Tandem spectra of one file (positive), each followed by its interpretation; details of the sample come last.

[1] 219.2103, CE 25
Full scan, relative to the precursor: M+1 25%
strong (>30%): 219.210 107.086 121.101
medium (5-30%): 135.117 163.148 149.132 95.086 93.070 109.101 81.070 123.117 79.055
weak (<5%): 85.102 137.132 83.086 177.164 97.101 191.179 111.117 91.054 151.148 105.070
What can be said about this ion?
Composition C16H27+; not identified further. Retention 17.5 min.
Peak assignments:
219.210 = C16H27+ precursor
163.148 = C12H19+
149.132 = C11H17+
137.132 = C10H17+
135.117 = C10H15+
123.117 = C9H15+
121.101 = C9H13+
109.101 = C8H13+
107.086 = C8H11+
95.086 = C7H11+
93.070 = C7H9+
85.102 = C6H13+
83.086 = C6H11+
81.070 = C6H9+
79.055 = C6H7+

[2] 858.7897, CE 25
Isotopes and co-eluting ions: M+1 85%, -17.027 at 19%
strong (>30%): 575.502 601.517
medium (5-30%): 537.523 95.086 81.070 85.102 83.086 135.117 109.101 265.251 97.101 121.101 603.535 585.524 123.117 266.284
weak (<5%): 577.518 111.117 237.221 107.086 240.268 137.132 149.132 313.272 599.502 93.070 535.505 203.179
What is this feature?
C55H104NO5+; most likely C55H100O5 as [M+NH4]+. No structure assigned. Retention 17.6 min.
Peak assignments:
603.535 = C39H71O4+
585.524 = C39H69O3+
577.518 = C37H69O4+
575.502 = C37H67O4+
537.523 = C35H69O3+
266.284 = C18H36N+
135.117 = C10H15+
123.117 = C9H15+
121.101 = C9H13+
111.117 = C8H15+
109.101 = C8H13+
97.101 = C7H13+
95.086 = C7H11+
85.102 = C6H13+
83.086 = C6H11+
81.070 = C6H9+

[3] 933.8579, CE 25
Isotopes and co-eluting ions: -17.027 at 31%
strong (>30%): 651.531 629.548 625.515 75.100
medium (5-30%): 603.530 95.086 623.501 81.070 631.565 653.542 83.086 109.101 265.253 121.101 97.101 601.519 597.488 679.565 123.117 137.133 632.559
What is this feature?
Composition C58H113N2O6+; not identified further. Another ion of the same compound would help confirm this. Retention 17.6 min.
Peak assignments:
651.531 = C38H71N2O6+
631.565 = C41H75O4+
629.548 = C36H73N2O6+
625.515 = C36H69N2O6+
623.501 = C36H67N2O6+
603.530 = C34H71N2O6+
265.253 = C18H33O+
137.133 = C10H17+
123.117 = C9H15+
121.101 = C9H13+
109.101 = C8H13+
97.101 = C7H13+
95.086 = C7H11+
83.086 = C6H11+
81.070 = C6H9+

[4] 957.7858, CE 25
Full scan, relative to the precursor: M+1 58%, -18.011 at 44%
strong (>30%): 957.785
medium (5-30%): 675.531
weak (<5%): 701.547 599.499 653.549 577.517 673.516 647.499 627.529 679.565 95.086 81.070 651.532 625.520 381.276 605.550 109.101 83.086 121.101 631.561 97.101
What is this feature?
C61H106NaO6+; most likely C61H106O6 as [M+Na]+. No structure assigned. Class: Glycerolipids. Retention 17.5 min.
Peak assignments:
957.785 = C61H106NaO6+ precursor
701.547 = C45H74NaO4+
675.531 = C43H72NaO4+
673.516 = C43H70NaO4+
651.532 = C41H72NaO4+
625.520 = C41H69O4+
577.517 = C35H70NaO4+
381.276 = C24H38NaO2+
121.101 = C9H13+
109.101 = C8H13+
97.101 = C7H13+
95.086 = C7H11+
83.086 = C6H11+
81.070 = C6H9+

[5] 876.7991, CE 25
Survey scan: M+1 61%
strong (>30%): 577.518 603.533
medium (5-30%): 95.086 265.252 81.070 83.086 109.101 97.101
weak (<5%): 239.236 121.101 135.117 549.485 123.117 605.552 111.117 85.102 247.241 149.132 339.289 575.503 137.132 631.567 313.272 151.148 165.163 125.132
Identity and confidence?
triacylglycerol; TG 52:2; C55H102O6; [M+NH4]+. Sum composition; the individual chains are not resolved. Retention 17.6 min.
Peak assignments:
603.533 = C39H71O4+
121.101 = C9H13+
109.101 = C8H13+
97.101 = C7H13+
95.086 = C7H11+
83.086 = C6H11+
81.070 = C6H9+

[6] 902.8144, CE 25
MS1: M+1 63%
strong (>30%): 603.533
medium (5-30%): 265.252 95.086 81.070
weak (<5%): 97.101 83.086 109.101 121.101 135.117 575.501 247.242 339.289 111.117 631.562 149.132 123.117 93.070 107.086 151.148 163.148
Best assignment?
[M+NH4]+ of TG 54:3, C57H104O6 (rule-based lipid annotation). Retention 17.6 min.
Peak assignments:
603.533 = C39H71O4+
265.252 = C18H33O+
135.117 = C10H15+
121.101 = C9H13+
109.101 = C8H13+
97.101 = C7H13+
95.086 = C7H11+
83.086 = C6H11+
81.070 = C6H9+

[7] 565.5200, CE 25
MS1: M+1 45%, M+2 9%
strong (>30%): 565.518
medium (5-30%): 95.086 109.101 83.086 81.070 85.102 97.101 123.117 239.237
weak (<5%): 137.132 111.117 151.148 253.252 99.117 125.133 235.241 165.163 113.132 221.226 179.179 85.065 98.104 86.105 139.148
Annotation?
Ion formula probably C36H69O4+. Retention 17.7 min.
Peak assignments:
565.518 = C36H69O4+ precursor
239.237 = C16H31O+
221.226 = C16H29+
179.179 = C13H23+
165.163 = C12H21+
151.148 = C11H19+
137.132 = C10H17+
125.133 = C9H17+
123.117 = C9H15+
113.132 = C8H17+
111.117 = C8H15+
109.101 = C8H13+
99.117 = C7H15+
97.101 = C7H13+
95.086 = C7H11+
85.102 = C6H13+
83.086 = C6H11+
81.070 = C6H9+

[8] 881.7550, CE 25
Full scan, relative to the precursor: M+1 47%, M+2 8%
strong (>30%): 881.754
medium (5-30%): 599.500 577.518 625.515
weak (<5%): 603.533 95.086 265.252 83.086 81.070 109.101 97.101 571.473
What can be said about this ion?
C55H102NaO6+; most likely C55H102O6 as [M+Na]+. No structure assigned. Class: Glycerolipids. Retention 17.5 min.
Peak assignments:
881.754 = C55H102NaO6+ precursor
603.533 = C37H72NaO4+
599.500 = C37H68NaO4+
571.473 = C37H63O4+
109.101 = C8H13+
97.101 = C7H13+
95.086 = C7H11+
83.086 = C6H11+
81.070 = C6H9+

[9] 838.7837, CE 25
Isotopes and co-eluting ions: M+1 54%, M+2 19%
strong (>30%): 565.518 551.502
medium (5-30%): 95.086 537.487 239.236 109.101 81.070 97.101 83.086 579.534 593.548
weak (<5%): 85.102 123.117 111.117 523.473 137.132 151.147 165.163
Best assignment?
Lipid: TG 49:0 (C52H100O6, [M+NH4]+). Retention 17.7 min.
Peak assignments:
579.534 = C37H71O4+
551.502 = C35H67O4+
537.487 = C34H65O4+
239.236 = C16H31O+
123.117 = C9H15+
109.101 = C8H13+
97.101 = C7H13+
95.086 = C7H11+
85.102 = C6H13+
83.086 = C6H11+
81.070 = C6H9+

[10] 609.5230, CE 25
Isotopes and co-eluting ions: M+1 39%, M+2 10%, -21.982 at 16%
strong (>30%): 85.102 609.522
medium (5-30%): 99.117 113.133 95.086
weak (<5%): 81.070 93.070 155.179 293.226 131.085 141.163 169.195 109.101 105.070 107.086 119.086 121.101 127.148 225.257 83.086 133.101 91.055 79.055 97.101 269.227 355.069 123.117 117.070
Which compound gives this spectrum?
Ion formula probably C41H69O3+. Another ion of the same compound would help confirm this. Retention 17.5 min.
Peak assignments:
609.522 = C41H69O3+ precursor
293.226 = C22H29+
169.195 = C12H25+
155.179 = C11H23+
141.163 = C10H21+
131.085 = C10H11+
113.133 = C8H17+
99.117 = C7H15+
95.086 = C7H11+
93.070 = C7H9+
85.102 = C6H13+
81.070 = C6H9+

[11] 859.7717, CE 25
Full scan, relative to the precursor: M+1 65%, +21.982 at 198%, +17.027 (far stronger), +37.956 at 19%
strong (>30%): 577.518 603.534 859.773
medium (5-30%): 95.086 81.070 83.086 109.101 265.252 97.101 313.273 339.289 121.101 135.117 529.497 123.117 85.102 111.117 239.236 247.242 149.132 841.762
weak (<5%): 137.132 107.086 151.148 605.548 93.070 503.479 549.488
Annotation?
C55H103O6+; most likely C55H102O6 as [M+H]+. No structure assigned. Retention 17.6 min.
Peak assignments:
859.773 = C55H103O6+ precursor
841.762 = C55H101O5+
603.534 = C39H71O4+
577.518 = C37H69O4+
529.497 = C36H65O2+
339.289 = C21H39O3+
313.273 = C19H37O3+
265.252 = C18H33O+
247.242 = C18H31+
239.236 = C16H31O+
149.132 = C11H17+
137.132 = C10H17+
135.117 = C10H15+
123.117 = C9H15+
121.101 = C9H13+
111.117 = C8H15+
109.101 = C8H13+
97.101 = C7H13+
95.086 = C7H11+
85.102 = C6H13+
83.086 = C6H11+
81.070 = C6H9+

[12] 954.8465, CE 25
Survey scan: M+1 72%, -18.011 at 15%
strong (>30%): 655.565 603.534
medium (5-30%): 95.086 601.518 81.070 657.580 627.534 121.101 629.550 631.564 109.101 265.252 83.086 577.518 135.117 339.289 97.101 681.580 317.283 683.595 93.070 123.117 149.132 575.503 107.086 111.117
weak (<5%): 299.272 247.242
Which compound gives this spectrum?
triacylglycerol; TG 58:5; C61H108O6; [M+NH4]+. Retention 17.6 min.
Peak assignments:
657.580 = C43H77O4+
655.565 = C43H75O4+
629.550 = C41H73O4+
627.534 = C41H71O4+
603.534 = C39H71O4+
601.518 = C39H69O4+
577.518 = C37H69O4+
575.503 = C37H67O4+
339.289 = C21H39O3+
265.252 = C18H33O+
247.242 = C18H31+
149.132 = C11H17+
135.117 = C10H15+
123.117 = C9H15+
121.101 = C9H13+
111.117 = C8H15+
109.101 = C8H13+
107.086 = C8H11+
97.101 = C7H13+
95.086 = C7H11+
93.070 = C7H9+
83.086 = C6H11+
81.070 = C6H9+

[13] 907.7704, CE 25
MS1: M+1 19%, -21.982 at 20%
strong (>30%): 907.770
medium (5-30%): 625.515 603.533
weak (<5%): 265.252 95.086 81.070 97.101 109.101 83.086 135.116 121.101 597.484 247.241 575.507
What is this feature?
Level 3: C57H104O6 | [M+Na]+ | TG 54:3 or isomer. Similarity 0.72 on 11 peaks. Retention 17.5 min.
Peak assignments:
907.770 = C57H104NaO6+ precursor
625.515 = C39H70NaO4+
265.252 = C18H33O+
135.116 = C10H15+
121.101 = C9H13+
109.101 = C8H13+
97.101 = C7H13+
95.086 = C7H11+
83.086 = C6H11+
81.070 = C6H9+

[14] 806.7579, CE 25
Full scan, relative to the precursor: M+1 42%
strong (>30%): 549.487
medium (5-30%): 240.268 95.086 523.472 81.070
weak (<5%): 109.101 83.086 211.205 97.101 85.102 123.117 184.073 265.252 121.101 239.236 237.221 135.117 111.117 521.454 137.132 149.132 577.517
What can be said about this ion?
C51H100NO5+; most likely C51H96O5 as [M+NH4]+. No structure assigned. Class: Glycerolipids. Retention 17.7 min.
Peak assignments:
549.487 = C35H65O4+
523.472 = C33H63O4+
240.268 = C16H34N+
109.101 = C8H13+
95.086 = C7H11+
83.086 = C6H11+
81.070 = C6H9+

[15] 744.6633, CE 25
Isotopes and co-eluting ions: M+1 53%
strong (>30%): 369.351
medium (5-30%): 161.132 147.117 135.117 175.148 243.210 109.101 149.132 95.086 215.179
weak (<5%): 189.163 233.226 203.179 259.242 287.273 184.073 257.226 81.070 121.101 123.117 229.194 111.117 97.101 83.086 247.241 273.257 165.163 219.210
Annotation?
Lipid: CE 24:5 (C51H82O2, [M+NH4]+). Retention 17.7 min.
Peak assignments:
369.351 = C27H45+
287.273 = C21H35+
259.242 = C19H31+
243.210 = C18H27+
233.226 = C17H29+
215.179 = C16H23+
203.179 = C15H23+
189.163 = C14H21+
175.148 = C13H19+
161.132 = C12H17+
149.132 = C11H17+
147.117 = C11H15+
135.117 = C10H15+
109.101 = C8H13+
95.086 = C7H11+

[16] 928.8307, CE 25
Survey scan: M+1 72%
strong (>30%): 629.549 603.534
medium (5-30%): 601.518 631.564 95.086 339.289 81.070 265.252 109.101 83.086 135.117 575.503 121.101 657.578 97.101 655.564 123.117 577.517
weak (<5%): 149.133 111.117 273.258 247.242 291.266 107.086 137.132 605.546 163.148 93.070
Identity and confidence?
Level 3: TG 56:4 | C59H106O6 | [M+NH4]+. Retention 17.6 min.
Peak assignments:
655.564 = C43H75O4+
629.549 = C41H73O4+
603.534 = C39H71O4+
601.518 = C39H69O4+
575.503 = C37H67O4+
339.289 = C21H39O3+
265.252 = C18H33O+
149.133 = C11H17+
135.117 = C10H15+
123.117 = C9H15+
121.101 = C9H13+
111.117 = C8H15+
109.101 = C8H13+
97.101 = C7H13+
95.086 = C7H11+
83.086 = C6H11+
81.070 = C6H9+

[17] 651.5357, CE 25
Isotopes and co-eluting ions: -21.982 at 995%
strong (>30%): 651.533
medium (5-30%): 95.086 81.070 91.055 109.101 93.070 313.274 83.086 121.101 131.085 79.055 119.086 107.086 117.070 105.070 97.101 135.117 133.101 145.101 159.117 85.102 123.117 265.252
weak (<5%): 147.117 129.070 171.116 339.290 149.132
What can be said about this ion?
Ion formula probably C43H71O4+. Retention 17.6 min.
Peak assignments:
651.533 = C43H71O4+ precursor
339.290 = C21H39O3+
313.274 = C19H37O3+
171.116 = C13H15+
159.117 = C12H15+
149.132 = C11H17+
147.117 = C11H15+
145.101 = C11H13+
135.117 = C10H15+
133.101 = C10H13+
131.085 = C10H11+
129.070 = C10H9+
123.117 = C9H15+
121.101 = C9H13+
119.086 = C9H11+
117.070 = C9H9+
109.101 = C8H13+
107.086 = C8H11+
105.070 = C8H9+
97.101 = C7H13+
95.086 = C7H11+
93.070 = C7H9+
91.055 = C7H7+
85.102 = C6H13+
83.086 = C6H11+
81.070 = C6H9+
79.055 = C6H7+

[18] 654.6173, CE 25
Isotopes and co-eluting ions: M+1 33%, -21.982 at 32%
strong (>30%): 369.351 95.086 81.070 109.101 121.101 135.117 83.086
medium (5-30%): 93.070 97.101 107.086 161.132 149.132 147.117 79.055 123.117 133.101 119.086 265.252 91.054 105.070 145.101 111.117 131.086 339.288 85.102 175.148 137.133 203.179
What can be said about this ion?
Lipid: CE 17:1 (C44H76O2, [M+NH4]+). The chain is known only by its carbons and double bonds. Retention 17.7 min.
Peak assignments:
369.351 = C27H45+
265.252 = C18H33O+
203.179 = C15H23+
175.148 = C13H19+
161.132 = C12H17+
149.132 = C11H17+
147.117 = C11H15+
145.101 = C11H13+
137.133 = C10H17+
135.117 = C10H15+
133.101 = C10H13+
131.086 = C10H11+
123.117 = C9H15+
121.101 = C9H13+
119.086 = C9H11+
111.117 = C8H15+
109.101 = C8H13+
107.086 = C8H11+
105.070 = C8H9+
97.101 = C7H13+
95.086 = C7H11+
93.070 = C7H9+
91.054 = C7H7+
85.102 = C6H13+
83.086 = C6H11+
81.070 = C6H9+
79.055 = C6H7+

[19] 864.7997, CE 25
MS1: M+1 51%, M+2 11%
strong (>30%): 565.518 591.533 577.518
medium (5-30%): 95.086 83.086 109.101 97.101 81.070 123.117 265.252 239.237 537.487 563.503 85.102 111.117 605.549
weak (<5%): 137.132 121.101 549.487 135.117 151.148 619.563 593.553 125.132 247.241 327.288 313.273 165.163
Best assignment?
Lipid: TG 51:1 (C54H102O6, [M+NH4]+). Retention 17.6 min.
Peak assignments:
605.549 = C39H73O4+
563.503 = C36H67O4+
537.487 = C34H65O4+
265.252 = C18H33O+
239.237 = C16H31O+
123.117 = C9H15+
111.117 = C8H15+
109.101 = C8H13+
97.101 = C7H13+
95.086 = C7H11+
85.102 = C6H13+
83.086 = C6H11+
81.070 = C6H9+

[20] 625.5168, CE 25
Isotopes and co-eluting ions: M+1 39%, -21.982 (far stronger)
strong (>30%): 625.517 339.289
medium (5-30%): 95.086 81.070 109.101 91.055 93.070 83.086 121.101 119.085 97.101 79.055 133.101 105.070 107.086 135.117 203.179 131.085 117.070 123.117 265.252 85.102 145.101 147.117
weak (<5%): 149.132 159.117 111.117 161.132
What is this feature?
C41H69O4+; most likely C41H70O5 as [M+H-H2O]+. No structure assigned. Retention 17.6 min.
Peak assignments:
625.517 = C41H69O4+ precursor
339.289 = C21H39O3+
203.179 = C15H23+
161.132 = C12H17+
159.117 = C12H15+
149.132 = C11H17+
147.117 = C11H15+
145.101 = C11H13+
135.117 = C10H15+
133.101 = C10H13+
131.085 = C10H11+
123.117 = C9H15+
121.101 = C9H13+
119.085 = C9H11+
117.070 = C9H9+
111.117 = C8H15+
109.101 = C8H13+
107.086 = C8H11+
105.070 = C8H9+
97.101 = C7H13+
95.086 = C7H11+
93.070 = C7H9+
91.055 = C7H7+
85.102 = C6H13+
83.086 = C6H11+
81.070 = C6H9+
79.055 = C6H7+

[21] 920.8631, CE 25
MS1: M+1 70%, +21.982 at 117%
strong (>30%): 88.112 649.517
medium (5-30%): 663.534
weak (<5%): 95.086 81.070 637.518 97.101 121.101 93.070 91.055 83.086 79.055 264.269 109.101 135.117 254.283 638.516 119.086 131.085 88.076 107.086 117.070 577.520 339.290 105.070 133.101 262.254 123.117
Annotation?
Unassigned. Retention 17.6 min.

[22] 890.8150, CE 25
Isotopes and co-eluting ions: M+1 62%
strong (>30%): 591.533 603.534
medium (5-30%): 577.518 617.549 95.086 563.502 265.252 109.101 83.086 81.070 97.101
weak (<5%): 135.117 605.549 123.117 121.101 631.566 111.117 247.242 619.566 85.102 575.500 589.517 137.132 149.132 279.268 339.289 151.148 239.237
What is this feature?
Level 3: TG 53:2 | C56H104O6 | [M+NH4]+. Retention 17.7 min.
Peak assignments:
605.549 = C39H73O4+
603.534 = C39H71O4+
577.518 = C37H69O4+
265.252 = C18H33O+
135.117 = C10H15+
123.117 = C9H15+
109.101 = C8H13+
97.101 = C7H13+
95.086 = C7H11+
83.086 = C6H11+
81.070 = C6H9+

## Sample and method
Source: Homo sapiens
Instrument: ABI Sciex 6600 TripleTOF
Sample: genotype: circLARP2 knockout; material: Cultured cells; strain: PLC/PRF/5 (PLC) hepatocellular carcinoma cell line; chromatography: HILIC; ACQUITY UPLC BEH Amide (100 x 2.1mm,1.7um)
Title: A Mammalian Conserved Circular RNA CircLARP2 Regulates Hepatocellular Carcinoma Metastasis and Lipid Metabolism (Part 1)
